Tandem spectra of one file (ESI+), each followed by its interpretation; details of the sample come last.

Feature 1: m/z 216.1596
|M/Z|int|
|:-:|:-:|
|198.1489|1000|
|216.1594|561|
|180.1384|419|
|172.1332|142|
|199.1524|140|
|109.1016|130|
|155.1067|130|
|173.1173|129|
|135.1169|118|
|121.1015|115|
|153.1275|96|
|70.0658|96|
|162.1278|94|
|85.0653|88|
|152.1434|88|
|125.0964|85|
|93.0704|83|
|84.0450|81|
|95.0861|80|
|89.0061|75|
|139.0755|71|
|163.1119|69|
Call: Assigned ions: 198.1489 C11H20NO2+, 180.1384 C11H18NO+, 172.1332 C9H18NO2+. C11H22NO3+; most likely C11H21NO3 as [M+H]+. No structure assigned. (p = 0.89). Retention 2.3 min.

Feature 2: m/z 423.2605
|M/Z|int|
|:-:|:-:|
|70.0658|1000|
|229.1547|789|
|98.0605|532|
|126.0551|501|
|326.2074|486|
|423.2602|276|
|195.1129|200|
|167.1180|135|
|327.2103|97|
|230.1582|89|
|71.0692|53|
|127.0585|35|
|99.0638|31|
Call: C21H35N4O5+; most likely C21H34N4O5 as [M+H]+. No structure assigned. (p = 1.00). Retention 2.3 min.
Candidates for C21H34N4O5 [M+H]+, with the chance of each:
  0.09 CC(C)CC(NC(=O)C1CCCN1C(=O)C1CCCN1C(=O)C1CCCN1)C(=O)O (in silico)
  0.09 CCC(C)C(NC(=O)C1CCCN1C(=O)C1CCCN1C(=O)C1CCCN1)C(=O)O (in silico)
  0.82 other

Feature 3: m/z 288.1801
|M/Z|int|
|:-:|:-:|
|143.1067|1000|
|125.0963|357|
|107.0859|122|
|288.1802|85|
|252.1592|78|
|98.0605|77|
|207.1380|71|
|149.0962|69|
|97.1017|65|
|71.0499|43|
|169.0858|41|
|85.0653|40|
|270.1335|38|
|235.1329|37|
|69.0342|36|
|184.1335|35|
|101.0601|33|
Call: Fragments: 143.1067 C8H15O2+, 125.0963 C8H13O+, 107.0859 C8H11+. Composition C14H26NO5+; not identified further. (p = 0.97). Retention 2.4 min.

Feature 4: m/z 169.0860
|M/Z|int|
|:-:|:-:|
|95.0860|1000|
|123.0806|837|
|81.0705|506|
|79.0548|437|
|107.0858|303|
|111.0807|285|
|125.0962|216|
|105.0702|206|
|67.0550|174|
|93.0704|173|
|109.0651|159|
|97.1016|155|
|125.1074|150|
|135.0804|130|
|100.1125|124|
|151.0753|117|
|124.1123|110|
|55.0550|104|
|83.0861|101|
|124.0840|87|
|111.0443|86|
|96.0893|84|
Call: Assigned ions: 123.0806 C8H11O+, 95.0860 C7H11+. Composition C9H13O3+; not identified further. (p = 1.00). Retention 2.4 min.

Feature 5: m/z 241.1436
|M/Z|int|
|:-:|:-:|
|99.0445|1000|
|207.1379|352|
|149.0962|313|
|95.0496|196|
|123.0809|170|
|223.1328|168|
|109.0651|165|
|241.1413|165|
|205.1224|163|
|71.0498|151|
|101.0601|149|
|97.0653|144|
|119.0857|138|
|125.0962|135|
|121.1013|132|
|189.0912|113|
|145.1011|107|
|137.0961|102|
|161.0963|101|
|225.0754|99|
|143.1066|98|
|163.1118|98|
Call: Fragments: 149.0962 C10H13O+, 123.0809 C8H11O+, 99.0445 C5H7O2+, 95.0496 C6H7O+. C13H21O4+; most likely C13H20O4 as [M+H]+. No structure assigned. (p = 0.82). Retention 2.4 min.

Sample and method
Organism or sample type: Homo sapiens
MS platform: Q Exactive
Study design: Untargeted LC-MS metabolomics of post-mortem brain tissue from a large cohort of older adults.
Material: brain tissue
Study: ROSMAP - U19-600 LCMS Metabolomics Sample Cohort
